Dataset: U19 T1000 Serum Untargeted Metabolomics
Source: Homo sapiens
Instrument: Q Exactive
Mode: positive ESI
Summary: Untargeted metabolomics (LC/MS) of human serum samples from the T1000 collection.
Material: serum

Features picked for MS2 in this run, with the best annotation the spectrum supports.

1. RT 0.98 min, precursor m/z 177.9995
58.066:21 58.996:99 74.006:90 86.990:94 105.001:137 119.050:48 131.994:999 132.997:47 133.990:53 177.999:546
Ion formula C5H8NO2S2+; adduct and structure open.
Annotated peaks: 177.999 precursor; 131.994 C4H6NS2+ loss of CH2O2; 105.001 C3H5O2S+ loss of C2H3NS; 86.990 C3H3OS+ loss of C2H5NOS; 74.006 C2H4NS+ loss of C3H4O2S; 58.996 C2H3S+ loss of C3H5NO2S

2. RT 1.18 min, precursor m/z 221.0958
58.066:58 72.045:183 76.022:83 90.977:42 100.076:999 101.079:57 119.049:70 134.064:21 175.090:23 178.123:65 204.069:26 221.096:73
Ion formula C8H17N2O3S+; adduct and structure open.
Annotated peaks: 221.096 precursor; 119.049 C8H7O+ loss of H10N2O2S; 100.076 C5H10NO+ loss of C3H7NO2S; 76.022 C2H6NS+ loss of C6H11NO3; 72.045 C3H6NO+ loss of C5H11NO2S; 58.066 C3H8N+ loss of C5H9NO3S

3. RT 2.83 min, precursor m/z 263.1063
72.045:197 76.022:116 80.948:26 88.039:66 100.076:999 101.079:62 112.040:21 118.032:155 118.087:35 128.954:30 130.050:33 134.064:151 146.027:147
C10H19N2O4S+; most likely C10H18N2O4S as [M+H]+. No structure assigned. Likely class: Carboxylic acids and derivatives.
Structure candidates for C10H18N2O4S [M+H]+, most likely first: 2-acetamido-3-(diethylcarbamoylsulfanyl)propanoic acid, CCN(CC)C(=O)SCC(NC(C)=O)C(=O)O: 0.39; not listed: 0.61
Annotated peaks: 146.027 C5H8NO2S+ loss of C5H11NO2; 134.064 C5H12NOS+ loss of C5H7NO3; 118.032 C4H8NOS+ loss of C6H11NO3; 100.076 C5H10NO+ loss of C5H9NO3S; 88.039 C3H6NO2+ loss of C7H13NO2S; 76.022 C2H6NS+ loss of C8H13NO4; 72.045 C3H6NO+ loss of C7H13NO3S

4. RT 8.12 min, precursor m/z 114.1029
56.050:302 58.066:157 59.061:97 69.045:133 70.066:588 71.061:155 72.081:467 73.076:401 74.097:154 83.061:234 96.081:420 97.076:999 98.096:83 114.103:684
Ion formula C5H12N3+; adduct and structure open.
Annotated peaks: 114.103 precursor; 97.076 C5H9N2+ loss of NH3; 83.061 C4H7N2+ loss of CH5N; 74.097 C4H12N+ loss of CN2; 73.076 C3H9N2+ loss of C2H3N; 72.081 C4H10N+ loss of CH2N2; 71.061 C3H7N2+ loss of C2H5N; 70.066 C4H8N+ loss of CH4N2; 69.045 C3H5N2+ loss of C2H7N; 59.061 C2H7N2+ loss of C3H5N; 58.066 C3H8N+ loss of C2H4N2; 56.050 C3H6N+ loss of C2H6N2
